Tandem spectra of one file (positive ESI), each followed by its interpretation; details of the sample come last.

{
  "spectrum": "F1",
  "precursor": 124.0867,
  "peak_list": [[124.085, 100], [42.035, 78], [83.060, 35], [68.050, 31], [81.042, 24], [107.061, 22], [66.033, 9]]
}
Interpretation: No confident match or formula. RT = 80.6 min

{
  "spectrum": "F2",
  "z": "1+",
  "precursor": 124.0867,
  "peak_list": [[124.086, 100, "C6H10N3+ (precursor)"], [83.061, 80, "C4H7N2+ (C2H3N lost)"], [42.034, 57, "C2H4N+ (C4H6N2 lost)"], [107.062, 23], [53.039, 20, "C4H5+ (C2H5N3 lost)"], [109.050, 14], [66.032, 10], [56.058, 8], [95.060, 7, "C5H7N2+ (CH3N lost)"], [43.041, 5]]
}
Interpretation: Composition C6H10N3+; not identified further. (p = 1.00). RT = 80.6 min

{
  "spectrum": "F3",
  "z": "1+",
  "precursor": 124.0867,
  "peak_list": [[42.034, 100, "C2H4N+ (C4H6N2 lost)"], [83.062, 45], [124.087, 37, "C6H10N3+ (precursor)"], [66.034, 19, "C4H4N+ (C2H6N2 lost)"], [59.060, 14, "C2H7N2+ (C4H3N lost)"], [80.058, 9], [107.058, 6]]
}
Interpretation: Composition C6H10N3+; not identified further. (p = 1.00). RT = 81.1 min

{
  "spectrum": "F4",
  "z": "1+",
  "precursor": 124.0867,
  "peak_list": [[42.034, 100, "C2H4N+ (C4H6N2 lost)"], [124.086, 46, "C6H10N3+ (precursor)"], [83.060, 27, "C4H7N2+ (C2H3N lost)"], [67.055, 12, "C5H7+ (CH3N3 lost)"]]
}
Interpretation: Ion C6H10N3+, likely [M+H]+ of C6H9N3; structure open. (p = 0.99). RT = 81.1 min.
Ranked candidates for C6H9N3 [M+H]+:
3,3'-Iminobispropanenitrile, N#CCCNCCC#N 48%
2,5-dimethylpyrimidin-4-amine, Cc1ncc(C)c(N)n1 31%
none of these 21%

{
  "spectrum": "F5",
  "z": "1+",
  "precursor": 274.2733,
  "peak_list": [[274.272, 100, "C16H36NO2+ (precursor)"], [71.085, 22, "C5H11+"], [70.066, 19], [62.060, 14], [88.076, 12], [230.245, 12], [106.085, 11], [57.069, 9, "C4H9+"], [256.261, 5], [103.957, 2]]
}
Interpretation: Composition C16H36NO2+; not identified further. (p = 0.99). RT = 81.5 min

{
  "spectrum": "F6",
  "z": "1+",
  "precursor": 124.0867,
  "peak_list": [[42.034, 100, "C2H4N+ (C4H6N2 lost)"], [124.086, 94, "C6H10N3+ (precursor)"], [83.061, 60, "C4H7N2+ (C2H3N lost)"], [79.028, 24, "C4H3N2+ (C2H7N lost)"], [96.079, 16], [107.057, 11]]
}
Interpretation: Composition C6H10N3+; not identified further. (p = 1.00). RT = 81.6 min

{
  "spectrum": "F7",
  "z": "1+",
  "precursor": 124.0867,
  "peak_list": [[124.086, 100, "C6H10N3+ (precursor)"], [42.034, 42, "C2H4N+ (C4H6N2 lost)"], [83.060, 14, "C4H7N2+ (C2H3N lost)"]]
}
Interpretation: Composition C6H10N3+; not identified further. (p = 0.98). RT = 81.7 min

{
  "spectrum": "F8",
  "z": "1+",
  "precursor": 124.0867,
  "peak_list": [[83.061, 100, "C4H7N2+ (C2H3N lost)"], [124.087, 83, "C6H10N3+ (precursor)"], [42.034, 68, "C2H4N+ (C4H6N2 lost)"], [122.024, 17], [107.061, 13]]
}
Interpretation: Composition C6H10N3+; not identified further. (p = 1.00). RT = 82.2 min

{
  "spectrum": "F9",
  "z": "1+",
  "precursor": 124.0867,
  "peak_list": [[42.034, 100, "C2H4N+ (C4H6N2 lost)"], [124.088, 45, "C6H10N3+ (precursor)"], [107.060, 45, "C6H7N2+ (NH3 lost)"], [83.061, 38, "C4H7N2+ (C2H3N lost)"], [66.034, 10, "C4H4N+ (C2H6N2 lost)"], [79.056, 8]]
}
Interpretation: Composition C6H10N3+; not identified further. (p = 1.00). RT = 82.2 min

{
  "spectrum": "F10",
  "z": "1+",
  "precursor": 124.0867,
  "peak_list": [[124.087, 100, "C6H10N3+ (precursor)"], [42.034, 95, "C2H4N+ (C4H6N2 lost)"], [83.061, 46, "C4H7N2+ (C2H3N lost)"], [68.056, 4]]
}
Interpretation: Composition C6H10N3+; not identified further. (p = 0.98). RT = 82.7 min

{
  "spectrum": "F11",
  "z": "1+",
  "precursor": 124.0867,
  "peak_list": [[124.086, 100, "C6H10N3+ (precursor)"], [42.035, 78, "C2H4N+ (C4H6N2 lost)"], [107.059, 66, "C6H7N2+ (NH3 lost)"], [83.059, 32, "C4H7N2+ (C2H3N lost)"], [66.034, 19, "C4H4N+ (C2H6N2 lost)"], [44.980, 3], [107.091, 2]]
}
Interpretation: Composition C6H10N3+; not identified further. (p = 1.00). RT = 83.4 min

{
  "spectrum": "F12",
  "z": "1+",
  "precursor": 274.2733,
  "peak_list": [[274.272, 100, "C16H36NO2+ (precursor)"], [57.070, 20, "C4H9+"], [88.075, 13], [69.068, 9], [127.112, 7, "C8H15O+"], [106.086, 6], [71.086, 5, "C5H11+"], [230.250, 5], [149.020, 5], [256.262, 2, "C16H34NO+ (H2O lost)"]]
}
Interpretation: Composition C16H36NO2+; not identified further. (p = 1.00). RT = 83.6 min

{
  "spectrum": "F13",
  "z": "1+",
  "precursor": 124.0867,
  "peak_list": [[42.034, 100, "C2H4N+ (C4H6N2 lost)"], [124.087, 53, "C6H10N3+ (precursor)"], [83.061, 31, "C4H7N2+ (C2H3N lost)"], [68.050, 9, "C4H6N+ (C2H4N2 lost)"], [107.061, 8, "C6H7N2+ (NH3 lost)"], [82.074, 4]]
}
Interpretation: Composition C6H10N3+; not identified further. (p = 1.00). RT = 83.9 min

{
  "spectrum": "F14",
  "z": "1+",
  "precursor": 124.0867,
  "peak_list": [[42.034, 100, "C2H4N+ (C4H6N2 lost)"], [124.087, 83, "C6H10N3+ (precursor)"], [83.061, 76, "C4H7N2+ (C2H3N lost)"], [66.033, 37, "C4H4N+ (C2H6N2 lost)"], [81.043, 15], [107.062, 13], [83.085, 3]]
}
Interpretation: Composition C6H10N3+; not identified further. (p = 1.00). RT = 84.0 min

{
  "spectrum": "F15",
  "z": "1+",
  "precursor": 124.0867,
  "peak_list": [[42.035, 100, "C2H4N+ (C4H6N2 lost)"], [124.084, 50], [82.946, 22], [107.062, 21], [83.058, 8]]
}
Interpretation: Ion C6H10N3+, likely [M+H]+ of C6H9N3; structure open. (p = 0.93). RT = 84.6 min.
Ranked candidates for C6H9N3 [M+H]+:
benzene-1,3,5-triamine, Nc1cc(N)cc(N)c1 34%
benzene-1,2,4-triamine, Nc1ccc(N)c(N)c1 8%
2-amino-4,6-dimethylpyrimidine, Cc1cc(C)nc(N)n1 5%
none of these 53%

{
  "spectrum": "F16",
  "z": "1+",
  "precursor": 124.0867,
  "peak_list": [[124.086, 100, "C6H10N3+ (precursor)"], [83.060, 51, "C4H7N2+ (C2H3N lost)"], [42.034, 35, "C2H4N+ (C4H6N2 lost)"], [96.089, 23], [66.033, 17], [96.111, 4], [107.057, 2]]
}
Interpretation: Composition C6H10N3+; not identified further. (p = 1.00). RT = 84.6 min

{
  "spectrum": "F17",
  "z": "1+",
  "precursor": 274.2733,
  "peak_list": [[274.274, 100, "C16H36NO2+ (precursor)"], [256.262, 22, "C16H34NO+ (H2O lost)"], [43.055, 17, "C3H7+"], [85.101, 11, "C6H13+"], [86.058, 7], [102.092, 7], [114.092, 6], [88.077, 6], [86.098, 1]]
}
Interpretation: Composition C16H36NO2+; not identified further. Likely class: Fatty Acyls. (p = 1.00). RT = 85.2 min

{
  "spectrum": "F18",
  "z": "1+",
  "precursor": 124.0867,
  "peak_list": [[42.034, 100, "C2H4N+ (C4H6N2 lost)"], [124.086, 65, "C6H10N3+ (precursor)"], [107.059, 25, "C6H7N2+ (NH3 lost)"], [78.033, 21, "C5H4N+ (CH6N2 lost)"], [83.060, 14, "C4H7N2+ (C2H3N lost)"], [63.928, 5]]
}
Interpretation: Composition C6H10N3+; not identified further. (p = 1.00). RT = 85.2 min

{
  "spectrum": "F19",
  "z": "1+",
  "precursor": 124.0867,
  "peak_list": [[42.034, 100, "C2H4N+ (C4H6N2 lost)"], [83.061, 69, "C4H7N2+ (C2H3N lost)"], [124.086, 55, "C6H10N3+ (precursor)"], [96.045, 21], [82.071, 19], [95.059, 9, "C5H7N2+ (CH3N lost)"]]
}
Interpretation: Composition C6H10N3+; not identified further. (p = 0.98). RT = 85.4 min

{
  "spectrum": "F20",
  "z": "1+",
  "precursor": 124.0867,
  "peak_list": [[124.088, 100, "C6H10N3+ (precursor)"], [83.061, 55, "C4H7N2+ (C2H3N lost)"], [42.034, 40, "C2H4N+ (C4H6N2 lost)"], [82.061, 38], [107.059, 37], [66.073, 5]]
}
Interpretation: Composition C6H10N3+; not identified further. (p = 1.00). RT = 86.0 min

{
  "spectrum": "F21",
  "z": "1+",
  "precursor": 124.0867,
  "peak_list": [[42.034, 100, "C2H4N+ (C4H6N2 lost)"], [83.060, 71, "C4H7N2+ (C2H3N lost)"], [124.085, 27], [55.037, 25], [82.066, 22, "C5H8N+ (CH2N2 lost)"], [107.056, 14], [66.033, 10, "C4H4N+ (C2H6N2 lost)"]]
}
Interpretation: Composition C6H10N3+; not identified further. (p = 1.00). RT = 86.5 min

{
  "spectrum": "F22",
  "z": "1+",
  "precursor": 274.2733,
  "peak_list": [[274.272, 100, "C16H36NO2+ (precursor)"], [256.263, 22, "C16H34NO+ (H2O lost)"], [57.070, 20, "C4H9+"], [230.247, 8, "C14H32NO+ (C2H4O lost)"], [78.985, 7], [56.051, 6], [106.081, 4], [81.068, 3]]
}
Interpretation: [M+H]+ of C16H35NO2: Lauryldiethanolamine, CCCCCCCCCCCCN(CCO)CCO, or an isomer much like it. Likely class: Organonitrogen compounds. (p = 0.97). RT = 87.3 min.
Ranked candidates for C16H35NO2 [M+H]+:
Lauryldiethanolamine, CCCCCCCCCCCCN(CCO)CCO 97%
none of these 3%

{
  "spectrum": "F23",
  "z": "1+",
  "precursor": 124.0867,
  "peak_list": [[124.087, 100, "C6H10N3+ (precursor)"], [83.061, 62, "C4H7N2+ (C2H3N lost)"], [42.035, 37, "C2H4N+ (C4H6N2 lost)"], [83.071, 34], [53.039, 20, "C4H5+ (C2H5N3 lost)"], [53.054, 3], [106.067, 3]]
}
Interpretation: Composition C6H10N3+; not identified further. Likely class: Organonitrogen compounds. (p = 1.00). RT = 87.7 min

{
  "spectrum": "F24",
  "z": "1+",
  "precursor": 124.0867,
  "peak_list": [[42.034, 100, "C2H4N+ (C4H6N2 lost)"], [124.086, 87, "C6H10N3+ (precursor)"], [83.060, 64, "C4H7N2+ (C2H3N lost)"], [82.072, 36], [67.053, 35, "C5H7+ (CH3N3 lost)"], [107.058, 27], [95.050, 20], [78.035, 15, "C5H4N+ (CH6N2 lost)"], [55.054, 6, "C4H7+ (C2H3N3 lost)"]]
}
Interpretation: Composition C6H10N3+; not identified further. (p = 1.00). RT = 87.8 min

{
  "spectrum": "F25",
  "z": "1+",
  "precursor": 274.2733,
  "peak_list": [[274.273, 100, "C16H36NO2+ (precursor)"], [256.262, 11, "C16H34NO+ (H2O lost)"], [106.086, 10], [131.086, 10], [102.091, 4], [86.059, 4], [228.235, 4], [143.086, 3], [57.070, 3, "C4H9+"], [43.055, 3, "C3H7+"]]
}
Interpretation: Composition C16H36NO2+; not identified further. Likely class: Fatty Acyls. (p = 1.00). RT = 87.9 min

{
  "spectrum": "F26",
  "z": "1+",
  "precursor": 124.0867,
  "peak_list": [[124.086, 100, "C6H10N3+ (precursor)"], [42.034, 46, "C2H4N+ (C4H6N2 lost)"], [83.060, 43, "C4H7N2+ (C2H3N lost)"], [82.028, 23], [42.060, 3], [107.057, 2]]
}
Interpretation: Composition C6H10N3+; not identified further. Likely class: Organonitrogen compounds. (p = 1.00). RT = 90.1 min

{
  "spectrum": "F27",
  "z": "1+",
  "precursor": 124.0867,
  "peak_list": [[42.034, 100, "C2H4N+ (C4H6N2 lost)"], [124.087, 71, "C6H10N3+ (precursor)"], [83.061, 58, "C4H7N2+ (C2H3N lost)"], [77.039, 9]]
}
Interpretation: Composition C6H10N3+; not identified further. Likely class: Organonitrogen compounds. (p = 1.00). RT = 91.4 min

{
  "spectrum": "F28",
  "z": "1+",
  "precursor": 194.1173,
  "peak_list": [[135.043, 100, "C8H7O2+ (C3H9N lost)"], [58.065, 31, "C3H8N+"], [194.116, 21, "C11H16NO2+ (precursor)"]]
}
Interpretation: Ion C11H16NO2+, likely [M+H]+ of C11H15NO2; structure open. (p = 0.93). RT = 93.1 min.
Ranked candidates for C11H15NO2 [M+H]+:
1,3-Benzodioxolylbutanamine, CCC(N)Cc1ccc2c(c1)OCO2 9%
CNC(C)Cc1cccc(C(=O)O)c1 (in silico) 6%
3-[[ethyl(methyl)amino]methyl]benzoic acid, CCN(C)Cc1cccc(C(=O)O)c1 6%
none of these 79%

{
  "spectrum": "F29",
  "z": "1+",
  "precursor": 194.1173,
  "peak_list": [[135.043, 100, "C8H7O2+ (C3H9N lost)"], [194.115, 44], [107.048, 25, "C7H7O+ (C4H9NO lost)"], [77.039, 13, "C6H5+"], [122.057, 9], [58.066, 6]]
}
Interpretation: Composition C11H16NO2+; not identified further. (p = 1.00). RT = 99.1 min

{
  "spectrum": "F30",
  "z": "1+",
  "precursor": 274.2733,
  "peak_list": [[274.272, 100, "C16H36NO2+ (precursor)"], [228.232, 18, "C14H30NO+ (C2H6O lost)"], [215.125, 18], [88.075, 18, "C4H10NO+"], [256.255, 17], [58.065, 10, "C3H8N+"], [102.091, 9, "C5H12NO+"], [106.086, 5, "C4H12NO2+"], [88.107, 1]]
}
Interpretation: Composition C16H36NO2+; not identified further. (p = 0.99). RT = 99.2 min.
Ranked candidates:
Palmitic acid, CCCCCCCCCCCCCCCC(=O)O as [M+NH4]+ 30%
Lauryldiethanolamine, CCCCCCCCCCCCN(CCO)CCO as [M+H]+ 9%
Methyl pentadecanoate, CCCCCCCCCCCCCCC(=O)OC as [M+NH4]+ 6%
none of these 55%

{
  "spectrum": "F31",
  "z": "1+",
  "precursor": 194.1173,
  "peak_list": [[135.044, 100, "C8H7O2+ (C3H9N lost)"], [194.118, 100, "C11H16NO2+ (precursor)"], [107.048, 53, "C7H7O+ (C4H9NO lost)"], [84.958, 22], [58.064, 12, "C3H8N+"]]
}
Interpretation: Composition C11H16NO2+; not identified further. (p = 0.99). RT = 100.2 min.
Ranked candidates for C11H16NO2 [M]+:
(4-carboxyphenyl)methyl-trimethylazanium, C[N+](C)(C)Cc1ccc(C(=O)O)cc1 30%
none of these 70%

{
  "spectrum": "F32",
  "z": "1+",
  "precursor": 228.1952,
  "peak_list": [[95.085, 100, "C7H11+"], [109.102, 80, "C8H13+"], [55.055, 79, "C4H7+"], [83.086, 51, "C6H11+"], [67.054, 47, "C5H7+"], [81.070, 37, "C6H9+"], [56.058, 19], [133.100, 19, "C10H13+ (C3H13NO2 lost)"], [69.070, 18, "C5H9+"], [93.070, 17, "C7H9+"]]
}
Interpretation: Composition C13H26NO2+; not identified further. (p = 1.00). RT = 102.1 min

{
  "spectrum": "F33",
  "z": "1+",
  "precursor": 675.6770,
  "peak_list": [[338.341, 100, "C22H44NO+"], [339.344, 12], [321.314, 10, "C22H41O+"], [303.303, 3]]
}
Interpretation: Composition C44H87N2O2+; not identified further. (p = 0.99). RT = 102.1 min

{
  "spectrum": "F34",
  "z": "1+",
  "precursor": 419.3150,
  "peak_list": [[71.086, 100, "C5H11+"], [149.023, 79, "C8H5O3+"], [85.101, 57, "C6H13+"], [57.070, 56, "C4H9+"], [43.055, 17, "C3H7+"], [150.026, 4]]
}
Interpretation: [M+H]+, C26H42O4, CC(CCOC(=O)c1ccccc1C(=O)OCCC(C)CC(C)(C)C)CC(C)(C)C, Bis(3,5,5-trimethylhexyl) phthalate [level 2] Stereochemistry is not determined. RT = 102.1 min

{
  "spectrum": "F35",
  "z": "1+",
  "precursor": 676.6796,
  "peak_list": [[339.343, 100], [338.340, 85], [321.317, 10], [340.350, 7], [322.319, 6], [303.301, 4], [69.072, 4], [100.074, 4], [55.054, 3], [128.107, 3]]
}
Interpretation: No confident match or formula. RT = 102.2 min

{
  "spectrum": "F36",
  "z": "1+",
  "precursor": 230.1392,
  "peak_list": [[230.139, 100, "C12H16N5+ (precursor)"], [124.087, 41, "C6H10N3+"], [42.035, 25, "C2H4N+"], [149.082, 13, "C7H9N4+ (C5H7N lost)"], [148.085, 13], [107.060, 11, "C6H7N2+"], [82.065, 7, "C5H8N+"], [172.085, 5], [213.110, 2], [212.163, 2]]
}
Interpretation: Composition C12H16N5+; not identified further. Likely class: Diazines. (p = 0.94). RT = 102.3 min

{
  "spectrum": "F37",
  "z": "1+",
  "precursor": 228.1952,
  "peak_list": [[95.086, 100, "C7H11+"], [109.100, 63, "C8H13+"], [67.054, 29, "C5H7+"], [81.067, 29], [82.074, 27], [97.063, 24], [43.055, 22, "C3H7+"], [175.148, 20, "C13H19+ (2 H2O + NH3 lost)"], [123.082, 18], [123.114, 15]]
}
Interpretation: Composition C13H26NO2+; not identified further. (p = 1.00). RT = 102.4 min

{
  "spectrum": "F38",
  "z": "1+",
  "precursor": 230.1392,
  "peak_list": [[230.139, 100, "C12H16N5+ (precursor)"], [124.087, 46, "C6H10N3+"], [148.087, 17, "C8H10N3+ (C4H6N2 lost)"], [107.060, 9, "C6H7N2+"], [194.152, 8], [149.082, 7, "C7H9N4+ (C5H7N lost)"], [58.066, 7, "C3H8N+"], [189.112, 6, "C10H13N4+ (C2H3N lost)"], [228.073, 5], [62.060, 4]]
}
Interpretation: Composition C12H16N5+; not identified further. (p = 1.00). RT = 102.4 min

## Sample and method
Species: Homo sapiens
MS platform: 6545 Q-TOF LC/MS
Study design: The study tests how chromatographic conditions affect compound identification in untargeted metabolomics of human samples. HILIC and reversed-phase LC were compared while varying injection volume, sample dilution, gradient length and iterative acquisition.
Dose: 12 uL injection
Project: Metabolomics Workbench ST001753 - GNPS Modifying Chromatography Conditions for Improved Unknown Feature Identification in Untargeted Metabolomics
